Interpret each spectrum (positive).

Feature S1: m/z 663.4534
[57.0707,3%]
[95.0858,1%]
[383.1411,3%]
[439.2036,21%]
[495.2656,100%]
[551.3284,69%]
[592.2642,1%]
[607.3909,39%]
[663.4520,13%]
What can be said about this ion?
Level 2: Tris(2,4-di-tert-butylphenyl)phosphate | C42H63O4P | [M+H]+ | CC(C)(C)c1ccc(OP(=O)(Oc2ccc(C(C)(C)C)cc2C(C)(C)C)Oc2ccc(C(C)(C)C)cc2C(C)(C)C)c(C(C)(C)C)c1. Class: Organic acids and derivatives / Organic phosphoric acids and derivatives. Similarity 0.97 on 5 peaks. tR 454 s.
Fragment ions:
383.1411 C22H24O4P+
439.2036 C26H32O4P+
495.2656 C30H40O4P+ loss of C12H24
551.3284 C34H48O4P+ loss of C8H16
607.3909 C38H56O4P+ loss of C4H8
663.4520 C42H64O4P+ (precursor)

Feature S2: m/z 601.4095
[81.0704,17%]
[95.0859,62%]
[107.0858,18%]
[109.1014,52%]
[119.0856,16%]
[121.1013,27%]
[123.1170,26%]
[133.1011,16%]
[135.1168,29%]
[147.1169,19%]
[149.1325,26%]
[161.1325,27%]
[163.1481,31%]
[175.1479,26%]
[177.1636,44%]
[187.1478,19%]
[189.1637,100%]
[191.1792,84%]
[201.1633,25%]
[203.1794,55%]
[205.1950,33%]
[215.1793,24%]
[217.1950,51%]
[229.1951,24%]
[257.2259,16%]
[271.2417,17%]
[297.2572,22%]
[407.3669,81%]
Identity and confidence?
The ion is C36H57O7+. tR 449 s.
Fragment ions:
81.0704 C6H9+
95.0859 C7H11+
107.0858 C8H11+
109.1014 C8H13+
119.0856 C9H11+
121.1013 C9H13+
123.1170 C9H15+
133.1011 C10H13+
135.1168 C10H15+
147.1169 C11H15+
149.1325 C11H17+
161.1325 C12H17+
163.1481 C12H19+
175.1479 C13H19+
177.1636 C13H21+
187.1478 C14H19+
189.1637 C14H21+
191.1792 C14H23+
201.1633 C15H21+
203.1794 C15H23+
205.1950 C15H25+
215.1793 C16H23+
217.1950 C16H25+
229.1951 C17H25+
271.2417 C20H31+
297.2572 C22H33+
407.3669 C30H47+ loss of C6H10O7

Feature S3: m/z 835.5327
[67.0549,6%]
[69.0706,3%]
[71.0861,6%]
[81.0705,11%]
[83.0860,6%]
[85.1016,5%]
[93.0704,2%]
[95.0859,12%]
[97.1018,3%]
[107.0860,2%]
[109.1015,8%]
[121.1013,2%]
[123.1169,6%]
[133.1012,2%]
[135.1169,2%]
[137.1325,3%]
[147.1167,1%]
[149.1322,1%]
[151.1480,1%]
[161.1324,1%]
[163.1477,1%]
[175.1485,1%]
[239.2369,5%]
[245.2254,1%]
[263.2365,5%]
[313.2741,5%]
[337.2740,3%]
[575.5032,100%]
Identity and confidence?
Ion C43H80O13P+, likely [M+H]+ of C43H79O13P; structure open. Likely class: Glycerophospholipids. tR 457 s.
Fragment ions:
67.0549 C5H7+
71.0861 C5H11+
81.0705 C6H9+
83.0860 C6H11+
85.1016 C6H13+
95.0859 C7H11+
109.1015 C8H13+
123.1169 C9H15+
239.2369 C16H31O+
263.2365 C18H31O+
313.2741 C19H37O3+
575.5032 C37H67O4+

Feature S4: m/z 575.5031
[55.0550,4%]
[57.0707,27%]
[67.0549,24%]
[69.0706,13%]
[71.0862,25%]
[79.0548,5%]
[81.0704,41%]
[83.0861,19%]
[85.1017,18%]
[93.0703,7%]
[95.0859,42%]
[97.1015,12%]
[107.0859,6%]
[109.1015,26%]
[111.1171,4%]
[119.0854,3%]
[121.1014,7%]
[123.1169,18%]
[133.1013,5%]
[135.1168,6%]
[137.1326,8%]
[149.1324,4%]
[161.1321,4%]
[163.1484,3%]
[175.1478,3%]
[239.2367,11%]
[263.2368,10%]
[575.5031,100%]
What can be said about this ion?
The ion is C37H67O4+. Likely class: Glycerolipids. tR 455 s.
Fragment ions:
55.0550 C4H7+
57.0707 C4H9+
67.0549 C5H7+
69.0706 C5H9+
71.0862 C5H11+
79.0548 C6H7+
81.0704 C6H9+
83.0861 C6H11+
85.1017 C6H13+
93.0703 C7H9+
95.0859 C7H11+
97.1015 C7H13+
107.0859 C8H11+
109.1015 C8H13+
111.1171 C8H15+
119.0854 C9H11+
121.1014 C9H13+
123.1169 C9H15+
133.1013 C10H13+
135.1168 C10H15+
137.1326 C10H17+
149.1324 C11H17+
161.1321 C12H17+
163.1484 C12H19+
175.1478 C13H19+
239.2367 C16H31O+
263.2368 C18H31O+
575.5031 C37H67O4+ (precursor)

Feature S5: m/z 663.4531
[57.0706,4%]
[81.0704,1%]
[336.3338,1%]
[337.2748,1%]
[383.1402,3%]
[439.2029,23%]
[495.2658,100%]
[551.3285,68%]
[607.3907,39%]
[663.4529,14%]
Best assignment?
Level 2: Tris(2,4-di-tert-butylphenyl)phosphate | C42H63O4P | [M+H]+ | CC(C)(C)c1ccc(OP(=O)(Oc2ccc(C(C)(C)C)cc2C(C)(C)C)Oc2ccc(C(C)(C)C)cc2C(C)(C)C)c(C(C)(C)C)c1 Isomers are not excluded. (Organic acids and derivatives > Organic phosphoric acids and derivatives). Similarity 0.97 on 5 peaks. tR 452 s.
Fragment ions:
383.1402 C22H24O4P+
439.2029 C26H32O4P+
495.2658 C30H40O4P+ loss of C12H24
551.3285 C34H48O4P+ loss of C8H16
607.3907 C38H56O4P+ loss of C4H8
663.4529 C42H64O4P+ (precursor)

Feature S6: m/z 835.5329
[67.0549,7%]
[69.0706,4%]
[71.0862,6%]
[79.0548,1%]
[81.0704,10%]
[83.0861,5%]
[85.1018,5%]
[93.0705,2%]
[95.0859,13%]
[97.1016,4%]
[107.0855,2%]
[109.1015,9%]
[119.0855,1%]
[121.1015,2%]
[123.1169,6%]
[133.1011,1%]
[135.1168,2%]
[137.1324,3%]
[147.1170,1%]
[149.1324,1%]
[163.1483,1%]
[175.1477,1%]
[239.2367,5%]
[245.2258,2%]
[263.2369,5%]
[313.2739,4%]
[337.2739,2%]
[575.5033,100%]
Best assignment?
Ion C43H80O13P+, likely [M+H]+ of C43H79O13P; structure open. Likely class: Glycerophospholipids. tR 446 s.
Fragment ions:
67.0549 C5H7+
71.0862 C5H11+
81.0704 C6H9+
83.0861 C6H11+
85.1018 C6H13+
95.0859 C7H11+
109.1015 C8H13+
123.1169 C9H15+
239.2367 C16H31O+
263.2369 C18H31O+
313.2739 C19H37O3+
575.5033 C37H67O4+

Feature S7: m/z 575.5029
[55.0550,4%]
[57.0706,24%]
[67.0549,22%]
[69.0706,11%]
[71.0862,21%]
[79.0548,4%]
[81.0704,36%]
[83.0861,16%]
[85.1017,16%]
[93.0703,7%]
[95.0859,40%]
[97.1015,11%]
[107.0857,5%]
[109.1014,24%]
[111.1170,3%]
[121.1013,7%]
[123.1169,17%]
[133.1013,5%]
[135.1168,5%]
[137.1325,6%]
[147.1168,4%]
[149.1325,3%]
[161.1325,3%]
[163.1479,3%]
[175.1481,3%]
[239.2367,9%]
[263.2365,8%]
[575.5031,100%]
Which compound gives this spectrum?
The ion is C37H67O4+. Likely class: Glycerolipids. tR 451 s.
Fragment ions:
55.0550 C4H7+
57.0706 C4H9+
67.0549 C5H7+
69.0706 C5H9+
71.0862 C5H11+
79.0548 C6H7+
81.0704 C6H9+
83.0861 C6H11+
85.1017 C6H13+
93.0703 C7H9+
95.0859 C7H11+
97.1015 C7H13+
107.0857 C8H11+
109.1014 C8H13+
111.1170 C8H15+
121.1013 C9H13+
123.1169 C9H15+
133.1013 C10H13+
135.1168 C10H15+
137.1325 C10H17+
147.1168 C11H15+
149.1325 C11H17+
161.1325 C12H17+
163.1479 C12H19+
175.1481 C13H19+
239.2367 C16H31O+
263.2365 C18H31O+
575.5031 C37H67O4+ (precursor)

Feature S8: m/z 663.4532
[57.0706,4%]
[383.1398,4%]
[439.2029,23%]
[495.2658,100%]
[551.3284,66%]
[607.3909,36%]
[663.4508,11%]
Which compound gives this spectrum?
[M+H]+, C42H63O4P, CC(C)(C)c1ccc(OP(=O)(Oc2ccc(C(C)(C)C)cc2C(C)(C)C)Oc2ccc(C(C)(C)C)cc2C(C)(C)C)c(C(C)(C)C)c1, Tris(2,4-di-tert-butylphenyl)phosphate [level 2]. Class: Organic acids and derivatives / Organic phosphoric acids and derivatives. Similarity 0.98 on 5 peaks. tR 457 s.
Fragment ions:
439.2029 C26H32O4P+
495.2658 C30H40O4P+ loss of C12H24
551.3284 C34H48O4P+ loss of C8H16
607.3909 C38H56O4P+ loss of C4H8
663.4508 C42H64O4P+ (precursor)

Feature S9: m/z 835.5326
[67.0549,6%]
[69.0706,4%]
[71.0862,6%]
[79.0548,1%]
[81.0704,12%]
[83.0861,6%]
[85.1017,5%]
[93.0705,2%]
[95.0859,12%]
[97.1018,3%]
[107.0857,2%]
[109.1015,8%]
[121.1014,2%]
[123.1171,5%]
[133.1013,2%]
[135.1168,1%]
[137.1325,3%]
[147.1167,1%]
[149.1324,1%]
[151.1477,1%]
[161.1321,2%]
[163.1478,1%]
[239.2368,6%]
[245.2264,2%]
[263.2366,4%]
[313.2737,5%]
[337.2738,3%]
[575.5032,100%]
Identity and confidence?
Ion C43H80O13P+, likely [M+H]+ of C43H79O13P; structure open. Likely class: Glycerophospholipids. tR 455 s.
Fragment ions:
67.0549 C5H7+
71.0862 C5H11+
81.0704 C6H9+
83.0861 C6H11+
85.1017 C6H13+
95.0859 C7H11+
109.1015 C8H13+
123.1171 C9H15+
239.2368 C16H31O+
263.2366 C18H31O+
313.2737 C19H37O3+
575.5032 C37H67O4+

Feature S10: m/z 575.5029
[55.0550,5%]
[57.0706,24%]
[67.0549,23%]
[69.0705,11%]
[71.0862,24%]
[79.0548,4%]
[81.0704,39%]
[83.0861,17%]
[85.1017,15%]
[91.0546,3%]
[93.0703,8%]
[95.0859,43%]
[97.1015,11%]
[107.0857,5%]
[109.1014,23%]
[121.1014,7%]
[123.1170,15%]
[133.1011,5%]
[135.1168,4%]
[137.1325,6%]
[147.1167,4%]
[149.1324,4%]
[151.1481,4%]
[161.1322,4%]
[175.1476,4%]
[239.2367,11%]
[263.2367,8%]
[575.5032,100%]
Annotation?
The ion is C37H67O4+. Likely class: Glycerolipids. tR 450 s.
Fragment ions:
55.0550 C4H7+
57.0706 C4H9+
67.0549 C5H7+
69.0705 C5H9+
71.0862 C5H11+
79.0548 C6H7+
81.0704 C6H9+
83.0861 C6H11+
85.1017 C6H13+
91.0546 C7H7+
93.0703 C7H9+
95.0859 C7H11+
97.1015 C7H13+
107.0857 C8H11+
109.1014 C8H13+
121.1014 C9H13+
123.1170 C9H15+
133.1011 C10H13+
135.1168 C10H15+
137.1325 C10H17+
147.1167 C11H15+
149.1324 C11H17+
151.1481 C11H19+
161.1322 C12H17+
175.1476 C13H19+
239.2367 C16H31O+
263.2367 C18H31O+
575.5032 C37H67O4+ (precursor)

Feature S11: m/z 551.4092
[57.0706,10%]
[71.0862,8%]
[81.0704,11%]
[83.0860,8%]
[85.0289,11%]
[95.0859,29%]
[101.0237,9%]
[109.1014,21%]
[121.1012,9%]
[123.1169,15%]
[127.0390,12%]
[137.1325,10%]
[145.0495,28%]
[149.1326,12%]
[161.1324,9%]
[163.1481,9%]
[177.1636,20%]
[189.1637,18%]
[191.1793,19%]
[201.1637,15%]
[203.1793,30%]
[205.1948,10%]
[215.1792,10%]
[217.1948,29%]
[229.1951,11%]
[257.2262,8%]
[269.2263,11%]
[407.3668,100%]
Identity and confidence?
Level 4: C36H55O4+. tR 449 s.
Fragment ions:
57.0706 C4H9+
71.0862 C5H11+
81.0704 C6H9+
83.0860 C6H11+
85.0289 C4H5O2+
95.0859 C7H11+
101.0237 C4H5O3+
109.1014 C8H13+
121.1012 C9H13+
123.1169 C9H15+
127.0390 C6H7O3+
137.1325 C10H17+
145.0495 C6H9O4+
149.1326 C11H17+
161.1324 C12H17+
163.1481 C12H19+
177.1636 C13H21+
189.1637 C14H21+
191.1793 C14H23+
201.1637 C15H21+
203.1793 C15H23+
205.1948 C15H25+
215.1792 C16H23+
217.1948 C16H25+
229.1951 C17H25+
257.2262 C19H29+
269.2263 C20H29+
407.3668 C30H47+ loss of C6H8O4

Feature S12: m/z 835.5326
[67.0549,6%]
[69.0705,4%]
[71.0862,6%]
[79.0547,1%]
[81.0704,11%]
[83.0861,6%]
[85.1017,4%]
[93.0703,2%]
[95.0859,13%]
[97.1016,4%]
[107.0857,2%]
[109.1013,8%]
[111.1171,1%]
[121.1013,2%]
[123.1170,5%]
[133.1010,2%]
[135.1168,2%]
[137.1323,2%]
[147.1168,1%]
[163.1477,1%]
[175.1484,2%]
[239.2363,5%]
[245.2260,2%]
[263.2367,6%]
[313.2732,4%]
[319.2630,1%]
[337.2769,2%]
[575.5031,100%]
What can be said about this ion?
Ion C43H80O13P+, likely [M+H]+ of C43H79O13P; structure open. tR 452 s.
Fragment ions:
67.0549 C5H7+
71.0862 C5H11+
81.0704 C6H9+
83.0861 C6H11+
95.0859 C7H11+
109.1013 C8H13+
123.1170 C9H15+
263.2367 C18H31O+
575.5031 C37H67O4+

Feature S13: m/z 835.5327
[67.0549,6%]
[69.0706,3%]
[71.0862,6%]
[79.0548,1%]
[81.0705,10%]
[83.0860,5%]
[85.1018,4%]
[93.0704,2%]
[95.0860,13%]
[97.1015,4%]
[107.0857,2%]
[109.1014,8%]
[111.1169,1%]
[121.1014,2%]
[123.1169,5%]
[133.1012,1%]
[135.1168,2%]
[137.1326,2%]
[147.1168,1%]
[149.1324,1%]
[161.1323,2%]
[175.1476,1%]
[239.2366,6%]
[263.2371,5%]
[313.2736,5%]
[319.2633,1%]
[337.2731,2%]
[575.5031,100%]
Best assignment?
Ion C43H80O13P+, likely [M+H]+ of C43H79O13P; structure open. Likely class: Glycerophospholipids. tR 454 s.
Fragment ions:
67.0549 C5H7+
71.0862 C5H11+
81.0705 C6H9+
83.0860 C6H11+
95.0860 C7H11+
97.1015 C7H13+
109.1014 C8H13+
123.1169 C9H15+
239.2366 C16H31O+
263.2371 C18H31O+
313.2736 C19H37O3+
575.5031 C37H67O4+

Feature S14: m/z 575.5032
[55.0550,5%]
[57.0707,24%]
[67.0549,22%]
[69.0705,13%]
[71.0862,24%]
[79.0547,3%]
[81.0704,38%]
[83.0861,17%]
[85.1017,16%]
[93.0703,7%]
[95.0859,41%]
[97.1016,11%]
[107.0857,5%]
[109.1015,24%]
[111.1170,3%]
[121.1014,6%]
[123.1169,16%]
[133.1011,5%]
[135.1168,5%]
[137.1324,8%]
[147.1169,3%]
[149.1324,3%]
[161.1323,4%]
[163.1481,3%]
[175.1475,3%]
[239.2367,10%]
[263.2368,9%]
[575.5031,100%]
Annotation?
The ion is C37H67O4+. Likely class: Glycerolipids. tR 448 s.
Fragment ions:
55.0550 C4H7+
57.0707 C4H9+
67.0549 C5H7+
69.0705 C5H9+
71.0862 C5H11+
79.0547 C6H7+
81.0704 C6H9+
83.0861 C6H11+
85.1017 C6H13+
93.0703 C7H9+
95.0859 C7H11+
97.1016 C7H13+
107.0857 C8H11+
109.1015 C8H13+
111.1170 C8H15+
121.1014 C9H13+
123.1169 C9H15+
133.1011 C10H13+
135.1168 C10H15+
137.1324 C10H17+
147.1169 C11H15+
149.1324 C11H17+
161.1323 C12H17+
163.1481 C12H19+
239.2367 C16H31O+
263.2368 C18H31O+
575.5031 C37H67O4+ (precursor)

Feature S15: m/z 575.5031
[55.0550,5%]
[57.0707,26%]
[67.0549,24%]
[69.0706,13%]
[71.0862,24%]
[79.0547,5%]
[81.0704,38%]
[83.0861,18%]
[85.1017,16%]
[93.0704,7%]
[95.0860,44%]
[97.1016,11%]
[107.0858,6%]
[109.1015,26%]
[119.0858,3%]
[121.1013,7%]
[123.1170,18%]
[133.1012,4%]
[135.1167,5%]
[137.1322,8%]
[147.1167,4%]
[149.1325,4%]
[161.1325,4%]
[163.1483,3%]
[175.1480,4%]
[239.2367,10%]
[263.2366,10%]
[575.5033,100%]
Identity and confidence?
The ion is C37H67O4+. Likely class: Glycerolipids. tR 457 s.
Fragment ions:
55.0550 C4H7+
57.0707 C4H9+
67.0549 C5H7+
69.0706 C5H9+
71.0862 C5H11+
79.0547 C6H7+
81.0704 C6H9+
83.0861 C6H11+
85.1017 C6H13+
93.0704 C7H9+
95.0860 C7H11+
97.1016 C7H13+
107.0858 C8H11+
109.1015 C8H13+
119.0858 C9H11+
121.1013 C9H13+
123.1170 C9H15+
133.1012 C10H13+
135.1167 C10H15+
137.1322 C10H17+
147.1167 C11H15+
149.1325 C11H17+
161.1325 C12H17+
163.1483 C12H19+
175.1480 C13H19+
239.2367 C16H31O+
263.2366 C18H31O+
575.5033 C37H67O4+ (precursor)

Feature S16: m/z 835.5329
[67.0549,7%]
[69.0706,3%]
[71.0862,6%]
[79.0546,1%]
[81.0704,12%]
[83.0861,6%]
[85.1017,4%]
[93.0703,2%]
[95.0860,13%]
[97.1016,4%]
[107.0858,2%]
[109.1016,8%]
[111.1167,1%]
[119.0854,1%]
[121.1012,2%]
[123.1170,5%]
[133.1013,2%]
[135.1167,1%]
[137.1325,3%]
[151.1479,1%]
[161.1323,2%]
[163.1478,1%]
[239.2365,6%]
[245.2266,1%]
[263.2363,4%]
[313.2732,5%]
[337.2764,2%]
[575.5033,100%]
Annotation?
Ion C43H80O13P+, likely [M+H]+ of C43H79O13P; structure open. Likely class: Glycerophospholipids. tR 447 s.
Fragment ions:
67.0549 C5H7+
71.0862 C5H11+
81.0704 C6H9+
83.0861 C6H11+
85.1017 C6H13+
95.0860 C7H11+
109.1016 C8H13+
123.1170 C9H15+
313.2732 C19H37O3+
575.5033 C37H67O4+

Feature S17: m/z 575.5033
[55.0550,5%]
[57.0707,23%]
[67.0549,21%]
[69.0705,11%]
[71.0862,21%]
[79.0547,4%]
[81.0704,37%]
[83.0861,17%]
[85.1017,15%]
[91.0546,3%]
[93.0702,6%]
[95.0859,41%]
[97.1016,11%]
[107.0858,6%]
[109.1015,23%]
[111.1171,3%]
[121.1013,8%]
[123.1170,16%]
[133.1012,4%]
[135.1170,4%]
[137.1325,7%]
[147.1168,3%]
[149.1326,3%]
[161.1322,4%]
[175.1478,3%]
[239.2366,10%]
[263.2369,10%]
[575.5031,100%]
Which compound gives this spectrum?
The ion is C37H67O4+. Likely class: Glycerolipids. tR 447 s.
Fragment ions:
55.0550 C4H7+
57.0707 C4H9+
67.0549 C5H7+
69.0705 C5H9+
71.0862 C5H11+
79.0547 C6H7+
81.0704 C6H9+
83.0861 C6H11+
85.1017 C6H13+
91.0546 C7H7+
93.0702 C7H9+
95.0859 C7H11+
97.1016 C7H13+
107.0858 C8H11+
109.1015 C8H13+
111.1171 C8H15+
121.1013 C9H13+
123.1170 C9H15+
133.1012 C10H13+
135.1170 C10H15+
137.1325 C10H17+
147.1168 C11H15+
149.1326 C11H17+
161.1322 C12H17+
175.1478 C13H19+
239.2366 C16H31O+
263.2369 C18H31O+
575.5031 C37H67O4+ (precursor)

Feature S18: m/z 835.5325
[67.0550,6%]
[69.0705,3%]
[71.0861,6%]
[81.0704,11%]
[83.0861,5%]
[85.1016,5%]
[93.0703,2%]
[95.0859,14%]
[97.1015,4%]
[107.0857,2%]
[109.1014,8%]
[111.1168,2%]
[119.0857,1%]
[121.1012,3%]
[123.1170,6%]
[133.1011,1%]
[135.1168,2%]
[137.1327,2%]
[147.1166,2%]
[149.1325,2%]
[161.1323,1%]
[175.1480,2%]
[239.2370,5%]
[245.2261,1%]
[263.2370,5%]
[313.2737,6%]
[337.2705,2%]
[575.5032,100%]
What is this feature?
Ion C43H80O13P+, likely [M+H]+ of C43H79O13P; structure open. Likely class: Glycerophospholipids. tR 456 s.
Fragment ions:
67.0550 C5H7+
71.0861 C5H11+
81.0704 C6H9+
83.0861 C6H11+
85.1016 C6H13+
95.0859 C7H11+
109.1014 C8H13+
123.1170 C9H15+
239.2370 C16H31O+
263.2370 C18H31O+
313.2737 C19H37O3+
575.5032 C37H67O4+

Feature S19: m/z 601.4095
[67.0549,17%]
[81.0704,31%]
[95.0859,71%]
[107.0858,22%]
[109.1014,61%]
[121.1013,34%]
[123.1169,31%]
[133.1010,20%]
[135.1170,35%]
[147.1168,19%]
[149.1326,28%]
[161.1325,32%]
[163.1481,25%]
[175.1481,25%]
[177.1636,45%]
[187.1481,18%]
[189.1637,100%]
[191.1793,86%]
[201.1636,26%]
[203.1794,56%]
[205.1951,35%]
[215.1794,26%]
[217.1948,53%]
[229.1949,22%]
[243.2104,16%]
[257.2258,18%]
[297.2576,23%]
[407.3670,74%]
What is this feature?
The ion is C36H57O7+. Likely class: Prenol lipids. tR 450 s.
Fragment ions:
67.0549 C5H7+
81.0704 C6H9+
95.0859 C7H11+
107.0858 C8H11+
109.1014 C8H13+
121.1013 C9H13+
123.1169 C9H15+
133.1010 C10H13+
135.1170 C10H15+
147.1168 C11H15+
149.1326 C11H17+
161.1325 C12H17+
163.1481 C12H19+
175.1481 C13H19+
177.1636 C13H21+
187.1481 C14H19+
189.1637 C14H21+
191.1793 C14H23+
201.1636 C15H21+
203.1794 C15H23+
205.1951 C15H25+
215.1794 C16H23+
217.1948 C16H25+
229.1949 C17H25+
243.2104 C18H27+
297.2576 C22H33+
407.3670 C30H47+ loss of C6H10O7
Chance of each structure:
CC1(C)CCC2(C(=O)OC3OC(CO)C(O)C(O)C3O)CCC3(C)C(=CCC4C5(C)CCC(O)C(C)(C)C5CCC43C)C2C1 as [M+H-H2O]+: 0.26
Vitalboside A, CC1(C)CCC2(C(=O)O)CCC3(C)C(=CCC4C5(C)CCC(OC6OC(CO)C(O)C(O)C6O)C(C)(C)C5CCC43C)C2C1 as [M+H-H2O]+: 0.03
CC1(C)CCC2(C(=O)O)C(O)CC3(C)C(=CCC4C5(C)CCC(OC(=O)CC(C)(C)C(=O)O)C(C)(C)C5CCC43C)C2C1 as [M+H]+: 0.03
something else: 0.68

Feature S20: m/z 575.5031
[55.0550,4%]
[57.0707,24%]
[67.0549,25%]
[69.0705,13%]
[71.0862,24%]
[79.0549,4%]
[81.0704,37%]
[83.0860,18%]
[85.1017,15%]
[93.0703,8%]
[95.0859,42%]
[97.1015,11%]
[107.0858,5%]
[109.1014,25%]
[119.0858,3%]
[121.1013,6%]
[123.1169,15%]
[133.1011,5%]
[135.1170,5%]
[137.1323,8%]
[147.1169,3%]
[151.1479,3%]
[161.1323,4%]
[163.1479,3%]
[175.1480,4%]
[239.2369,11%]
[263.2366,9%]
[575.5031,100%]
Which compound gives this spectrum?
The ion is C37H67O4+. Likely class: Glycerolipids. tR 456 s.
Fragment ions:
55.0550 C4H7+
57.0707 C4H9+
67.0549 C5H7+
69.0705 C5H9+
71.0862 C5H11+
79.0549 C6H7+
81.0704 C6H9+
83.0860 C6H11+
85.1017 C6H13+
93.0703 C7H9+
95.0859 C7H11+
97.1015 C7H13+
107.0858 C8H11+
109.1014 C8H13+
119.0858 C9H11+
121.1013 C9H13+
123.1169 C9H15+
133.1011 C10H13+
135.1170 C10H15+
137.1323 C10H17+
147.1169 C11H15+
151.1479 C11H19+
161.1323 C12H17+
163.1479 C12H19+
175.1480 C13H19+
239.2369 C16H31O+
263.2366 C18H31O+
575.5031 C37H67O4+ (precursor)

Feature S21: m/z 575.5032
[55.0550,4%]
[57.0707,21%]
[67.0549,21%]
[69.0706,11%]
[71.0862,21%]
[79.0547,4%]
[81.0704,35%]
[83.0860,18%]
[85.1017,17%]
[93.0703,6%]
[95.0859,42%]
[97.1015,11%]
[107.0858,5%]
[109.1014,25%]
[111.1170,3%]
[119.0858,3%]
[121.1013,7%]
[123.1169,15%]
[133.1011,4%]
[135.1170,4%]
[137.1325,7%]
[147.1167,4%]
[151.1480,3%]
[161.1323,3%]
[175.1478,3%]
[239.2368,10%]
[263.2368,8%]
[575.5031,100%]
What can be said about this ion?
The ion is C37H67O4+. tR 453 s.
Fragment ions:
55.0550 C4H7+
57.0707 C4H9+
67.0549 C5H7+
69.0706 C5H9+
71.0862 C5H11+
79.0547 C6H7+
81.0704 C6H9+
83.0860 C6H11+
85.1017 C6H13+
93.0703 C7H9+
95.0859 C7H11+
97.1015 C7H13+
107.0858 C8H11+
109.1014 C8H13+
111.1170 C8H15+
119.0858 C9H11+
121.1013 C9H13+
123.1169 C9H15+
133.1011 C10H13+
135.1170 C10H15+
137.1325 C10H17+
147.1167 C11H15+
151.1480 C11H19+
161.1323 C12H17+
175.1478 C13H19+
239.2368 C16H31O+
263.2368 C18H31O+
575.5031 C37H67O4+ (precursor)

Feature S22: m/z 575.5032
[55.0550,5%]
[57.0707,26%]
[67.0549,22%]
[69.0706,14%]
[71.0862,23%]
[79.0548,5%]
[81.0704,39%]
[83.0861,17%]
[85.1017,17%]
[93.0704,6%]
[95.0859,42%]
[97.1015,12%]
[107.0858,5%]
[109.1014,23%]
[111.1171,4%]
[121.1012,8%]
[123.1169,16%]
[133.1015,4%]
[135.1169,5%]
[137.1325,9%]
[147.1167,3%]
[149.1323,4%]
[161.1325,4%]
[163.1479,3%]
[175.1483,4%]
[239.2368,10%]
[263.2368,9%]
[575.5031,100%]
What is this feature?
The ion is C37H67O4+. Likely class: Glycerolipids. tR 452 s.
Fragment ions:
55.0550 C4H7+
57.0707 C4H9+
67.0549 C5H7+
69.0706 C5H9+
71.0862 C5H11+
79.0548 C6H7+
81.0704 C6H9+
83.0861 C6H11+
85.1017 C6H13+
93.0704 C7H9+
95.0859 C7H11+
97.1015 C7H13+
107.0858 C8H11+
109.1014 C8H13+
111.1171 C8H15+
121.1012 C9H13+
123.1169 C9H15+
133.1015 C10H13+
135.1169 C10H15+
137.1325 C10H17+
147.1167 C11H15+
149.1323 C11H17+
161.1325 C12H17+
163.1479 C12H19+
175.1483 C13H19+
239.2368 C16H31O+
263.2368 C18H31O+
575.5031 C37H67O4+ (precursor)

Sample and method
Organism: Styphnolobium japonicum
Instrument: Orbitrap Fusion
This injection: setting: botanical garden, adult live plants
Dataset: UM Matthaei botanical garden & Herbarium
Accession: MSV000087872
